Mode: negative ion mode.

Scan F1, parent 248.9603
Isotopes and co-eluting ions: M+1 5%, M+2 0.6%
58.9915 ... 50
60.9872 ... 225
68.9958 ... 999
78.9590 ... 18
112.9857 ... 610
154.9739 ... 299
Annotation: Ion formula C4F6NaO4-; adduct and structure open. Another ion of the same compound would help confirm this. Observed at 5.7 min. CE 60.
Peak assignments: 154.9739 C2F4NaO2- loss of C2F2O2; 112.9857 C2F3O2-; 68.9958 CF3-

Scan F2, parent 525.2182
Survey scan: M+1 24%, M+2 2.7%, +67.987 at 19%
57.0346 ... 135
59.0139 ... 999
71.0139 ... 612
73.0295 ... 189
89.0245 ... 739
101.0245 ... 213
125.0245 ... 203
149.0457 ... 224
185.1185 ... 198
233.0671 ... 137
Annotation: Likely formula C21H36O12 ([M+HCOO]-, ion C22H37O14-). Observed at 5.7 min. CE 60.
Peak assignments: 233.0671 C9H13O7-; 185.1185 C10H17O3-; 149.0457 C5H9O5-; 125.0245 C6H5O3-; 101.0245 C4H5O3-; 89.0245 C3H5O3-; 73.0295 C3H5O2-; 71.0139 C3H3O2-; 59.0139 C2H3O2-; 57.0346 C3H5O-

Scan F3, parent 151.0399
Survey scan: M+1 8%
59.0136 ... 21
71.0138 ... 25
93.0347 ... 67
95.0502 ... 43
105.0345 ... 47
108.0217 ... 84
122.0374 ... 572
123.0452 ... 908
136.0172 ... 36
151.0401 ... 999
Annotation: Ion formula C8H7O3-; adduct and structure open. Observed at 5.7 min. CE 60.
Peak assignments: 151.0401 precursor; 123.0452 C7H7O2- loss of CO; 122.0374 C7H6O2-•; 105.0345 C7H5O- loss of CH2O2; 95.0502 C6H7O- loss of C2O2; 93.0347 C6H5O- loss of C2H2O2

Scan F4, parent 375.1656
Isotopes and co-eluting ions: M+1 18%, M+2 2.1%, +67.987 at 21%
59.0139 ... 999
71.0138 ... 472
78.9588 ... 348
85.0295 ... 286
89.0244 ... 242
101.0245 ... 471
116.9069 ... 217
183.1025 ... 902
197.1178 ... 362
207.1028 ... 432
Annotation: Ion formula C17H27O9-; adduct and structure open. Observed at 5.7 min. CE 60.
Peak assignments: 207.1028 C12H15O3-; 197.1178 C11H17O3-; 183.1025 C10H15O3-; 101.0245 C4H5O3-; 89.0244 C3H5O3-; 85.0295 C4H5O2-; 71.0138 C3H3O2-; 59.0139 C2H3O2-

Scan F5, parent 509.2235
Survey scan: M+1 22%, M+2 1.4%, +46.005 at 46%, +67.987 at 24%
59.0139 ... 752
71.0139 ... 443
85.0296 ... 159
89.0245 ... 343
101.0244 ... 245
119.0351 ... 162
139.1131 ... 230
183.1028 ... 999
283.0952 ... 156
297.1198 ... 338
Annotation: Ion formula C22H37O13-; adduct and structure open. Observed at 5.7 min. CE 60.
Peak assignments: 297.1198 C11H21O9-; 183.1028 C10H15O3-; 139.1131 C9H15O-; 119.0351 C4H7O4-; 101.0244 C4H5O3-; 89.0245 C3H5O3-; 85.0296 C4H5O2-; 71.0139 C3H3O2-; 59.0139 C2H3O2-

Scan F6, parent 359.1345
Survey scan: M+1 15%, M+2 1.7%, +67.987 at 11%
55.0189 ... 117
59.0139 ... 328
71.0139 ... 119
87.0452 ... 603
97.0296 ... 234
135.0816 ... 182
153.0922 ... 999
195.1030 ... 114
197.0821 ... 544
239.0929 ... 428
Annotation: Likely formula C16H24O9 ([M-H]-, ion C16H23O9-). Observed at 5.7 min. CE 60.
Peak assignments: 239.0929 C12H15O5-; 197.0821 C10H13O4-; 195.1030 C11H15O3-; 153.0922 C9H13O2-; 135.0816 C9H11O-; 97.0296 C5H5O2-; 87.0452 C4H7O2-; 71.0139 C3H3O2-; 59.0139 C2H3O2-; 55.0189 C3H3O-

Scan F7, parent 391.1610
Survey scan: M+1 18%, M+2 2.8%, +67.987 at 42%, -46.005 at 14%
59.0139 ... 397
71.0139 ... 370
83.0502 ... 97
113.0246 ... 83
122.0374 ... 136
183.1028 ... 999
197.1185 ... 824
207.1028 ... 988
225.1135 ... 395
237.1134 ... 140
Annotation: Ion formula C17H27O10-; adduct and structure open. Observed at 5.8 min. CE 60.
Peak assignments: 237.1134 C13H17O4-; 225.1135 C12H17O4-; 207.1028 C12H15O3-; 197.1185 C11H17O3-; 183.1028 C10H15O3-; 122.0374 C7H6O2-•; 113.0246 C5H5O3-; 83.0502 C5H7O-; 71.0139 C3H3O2-; 59.0139 C2H3O2-

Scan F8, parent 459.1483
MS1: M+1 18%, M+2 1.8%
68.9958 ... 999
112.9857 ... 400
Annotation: Ion formula C18H28NaO12-; adduct and structure open. Another ion of the same compound would help confirm this. Observed at 5.8 min. CE 60.
Peak assignments: 112.9857 C2H2NaO4-; 68.9958 CH2NaO2-

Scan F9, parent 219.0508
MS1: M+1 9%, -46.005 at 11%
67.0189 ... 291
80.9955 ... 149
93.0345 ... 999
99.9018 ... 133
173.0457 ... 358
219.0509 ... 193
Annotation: Ion formula C8H11O7-; adduct and structure open. Observed at 5.8 min. CE 60.
Peak assignments: 219.0509 precursor; 173.0457 C7H9O5- loss of CH2O2; 93.0345 C6H5O-; 67.0189 C4H3O-

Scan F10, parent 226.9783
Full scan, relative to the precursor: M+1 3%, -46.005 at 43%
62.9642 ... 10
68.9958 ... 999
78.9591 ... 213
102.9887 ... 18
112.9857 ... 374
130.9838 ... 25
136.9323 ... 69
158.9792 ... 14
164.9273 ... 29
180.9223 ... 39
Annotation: Ion formula C4HF6O4-; adduct and structure open. Class: Carboxylic acids and derivatives. Observed at 5.8 min. CE 60.
Peak assignments: 112.9857 C2F3O2-; 68.9958 CF3-

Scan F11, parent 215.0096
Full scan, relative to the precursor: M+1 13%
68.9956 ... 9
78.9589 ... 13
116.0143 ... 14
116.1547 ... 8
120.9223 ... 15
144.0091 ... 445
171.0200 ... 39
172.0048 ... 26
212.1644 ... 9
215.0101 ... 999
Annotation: Likely formula C10H4N2O4 ([M-H]-, ion C10H3N2O4-). Observed at 5.8 min. CE 60.
Structure candidates for C10H4N2O4 [M-H]-, most likely first: pyrrolo[3,4-f]isoindole-1,3,5,7-tetrone, O=c1[nH]c(=O)c2cc3c(=O)[nH]c(=O)c3cc12 (49%); pyrrolo[3,4-e]isoindole-1,3,6,8-tetrone, O=c1[nH]c(=O)c2c1ccc1c(=O)[nH]c(=O)c12 (11%); 3,5-diiminofuro[3,4-f][2]benzofuran-1,7-dione, N=c1oc(=O)c2cc3c(=O)oc(=N)c3cc12 (4%); something else (36%)

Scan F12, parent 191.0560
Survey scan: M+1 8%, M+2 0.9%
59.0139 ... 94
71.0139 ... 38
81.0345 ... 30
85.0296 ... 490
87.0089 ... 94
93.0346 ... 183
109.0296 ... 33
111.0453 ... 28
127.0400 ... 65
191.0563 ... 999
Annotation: Neutral formula C7H12O6 ([M-H]-); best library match Quinic acid, SMILES O=C(O)C1(O)CC(O)C(O)C(O)C1. Class: Organic oxygen compounds / Organooxygen compounds. Observed at 5.8 min. CE 60.
Peak assignments: 191.0563 precursor; 127.0400 C6H7O3- loss of CH2O2 + H2O; 111.0453 C6H7O2- loss of CH4O4; 109.0296 C6H5O2- loss of CH6O4; 93.0346 C6H5O- loss of CH6O5; 87.0089 C3H3O3-; 85.0296 C4H5O2-; 81.0345 C5H5O-; 71.0139 C3H3O2-; 59.0139 C2H3O2- acetate or sugar cross-ring ion

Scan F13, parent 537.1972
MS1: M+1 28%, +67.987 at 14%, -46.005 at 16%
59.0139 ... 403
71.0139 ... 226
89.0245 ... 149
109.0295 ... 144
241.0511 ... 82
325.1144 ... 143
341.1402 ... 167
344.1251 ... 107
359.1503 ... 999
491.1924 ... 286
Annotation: Ion formula C26H33O12-; adduct and structure open. Class: Lignan glycosides. Observed at 5.9 min. CE 60.
Peak assignments: 491.1924 C25H31O10- loss of CH2O2; 359.1503 C20H23O6-; 341.1402 C20H21O5-; 325.1144 C12H21O10-; 241.0511 C14H9O4-; 109.0295 C6H5O2-; 89.0245 C3H5O3-; 71.0139 C3H3O2-; 59.0139 C2H3O2-

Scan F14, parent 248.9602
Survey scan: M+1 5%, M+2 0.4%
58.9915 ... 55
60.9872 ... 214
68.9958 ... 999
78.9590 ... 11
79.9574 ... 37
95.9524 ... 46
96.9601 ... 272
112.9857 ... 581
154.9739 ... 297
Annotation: Ion formula C4F6NaO4-; adduct and structure open. Another ion of the same compound would help confirm this. Observed at 5.9 min. CE 60.
Peak assignments: 154.9739 C2F4NaO2- loss of C2F2O2; 112.9857 C2F3O2-; 68.9958 CF3-

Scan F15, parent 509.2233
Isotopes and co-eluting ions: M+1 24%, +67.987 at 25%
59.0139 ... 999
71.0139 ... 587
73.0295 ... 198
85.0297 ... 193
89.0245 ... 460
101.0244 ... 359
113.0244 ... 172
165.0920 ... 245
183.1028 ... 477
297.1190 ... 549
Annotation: Ion formula C22H37O13-; adduct and structure open. Observed at 5.9 min. CE 60.
Peak assignments: 297.1190 C11H21O9-; 183.1028 C10H15O3-; 165.0920 C10H13O2-; 113.0244 C5H5O3-; 101.0244 C4H5O3-; 89.0245 C3H5O3-; 85.0297 C4H5O2-; 73.0295 C3H5O2-; 71.0139 C3H3O2-; 59.0139 C2H3O2-

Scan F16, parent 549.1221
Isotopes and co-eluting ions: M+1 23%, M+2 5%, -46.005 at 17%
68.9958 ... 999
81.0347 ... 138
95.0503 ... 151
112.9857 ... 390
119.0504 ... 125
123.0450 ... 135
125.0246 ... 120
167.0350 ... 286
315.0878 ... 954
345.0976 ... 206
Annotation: Ion formula C23H24F3O12-; adduct and structure open. Another ion of the same compound would help confirm this. Observed at 5.9 min. CE 60.
Peak assignments: 345.0976 C18H17O7-; 167.0350 C8H7O4-; 125.0246 C6H5O3-; 123.0450 C7H7O2-; 119.0504 C8H7O-; 112.9857 C2F3O2-; 95.0503 C6H7O-; 81.0347 C5H5O-; 68.9958 CF3-

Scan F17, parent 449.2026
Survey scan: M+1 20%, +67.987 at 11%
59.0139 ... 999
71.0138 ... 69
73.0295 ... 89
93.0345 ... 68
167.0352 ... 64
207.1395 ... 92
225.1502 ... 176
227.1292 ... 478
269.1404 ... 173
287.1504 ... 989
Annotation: Likely formula C20H34O11 ([M-H]-, ion C20H33O11-). Observed at 5.9 min. CE 60.
Peak assignments: 287.1504 C14H23O6-; 269.1404 C14H21O5-; 227.1292 C12H19O4-; 225.1502 C13H21O3-; 207.1395 C13H19O2-; 167.0352 C8H7O4-; 93.0345 C6H5O-; 73.0295 C3H5O2-; 71.0138 C3H3O2-; 59.0139 C2H3O2-

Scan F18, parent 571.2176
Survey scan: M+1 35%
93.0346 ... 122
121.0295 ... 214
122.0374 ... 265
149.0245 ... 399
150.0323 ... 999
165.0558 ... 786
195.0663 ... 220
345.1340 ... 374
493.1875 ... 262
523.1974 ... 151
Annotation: Likely formula C30H36O11 ([M-H]-, ion C30H35O11-). Observed at 5.9 min. CE 60.
Peak assignments: 523.1974 C29H31O9- loss of CH4O2; 493.1875 C28H29O8- loss of C2H6O3; 345.1340 C19H21O6-; 195.0663 C10H11O4-; 165.0558 C9H9O3-; 150.0323 C8H6O3-•; 149.0245 C8H5O3-; 122.0374 C7H6O2-•; 121.0295 C7H5O2-; 93.0346 C6H5O-

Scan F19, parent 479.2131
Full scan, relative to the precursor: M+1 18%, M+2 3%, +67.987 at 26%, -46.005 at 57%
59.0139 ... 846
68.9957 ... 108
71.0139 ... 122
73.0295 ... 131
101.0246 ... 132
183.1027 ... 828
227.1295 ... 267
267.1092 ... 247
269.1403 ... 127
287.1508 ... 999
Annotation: Ion formula C21H35O12-; adduct and structure open. Observed at 6.0 min. CE 60.
Peak assignments: 287.1508 C14H23O6-; 269.1403 C14H21O5-; 267.1092 C10H19O8-; 227.1295 C12H19O4-; 183.1027 C10H15O3-; 101.0246 C4H5O3-; 73.0295 C3H5O2-; 71.0139 C3H3O2-; 59.0139 C2H3O2-

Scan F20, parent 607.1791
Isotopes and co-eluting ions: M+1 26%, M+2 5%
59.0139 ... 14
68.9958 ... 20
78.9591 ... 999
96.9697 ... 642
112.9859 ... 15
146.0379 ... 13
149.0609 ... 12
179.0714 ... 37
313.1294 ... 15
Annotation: No annotation. Observed at 6.0 min. CE 60.

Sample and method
Species: Quercus ilex
MS platform: Thermo Q Exactive Orbitrap
Preparation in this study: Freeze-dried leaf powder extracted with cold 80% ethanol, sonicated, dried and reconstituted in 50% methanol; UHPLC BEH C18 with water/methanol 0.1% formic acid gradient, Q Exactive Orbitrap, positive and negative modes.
Treatment: control (watered, not inoculated)
Material: leaf
Method: negative mode
Time: day 12
Sample: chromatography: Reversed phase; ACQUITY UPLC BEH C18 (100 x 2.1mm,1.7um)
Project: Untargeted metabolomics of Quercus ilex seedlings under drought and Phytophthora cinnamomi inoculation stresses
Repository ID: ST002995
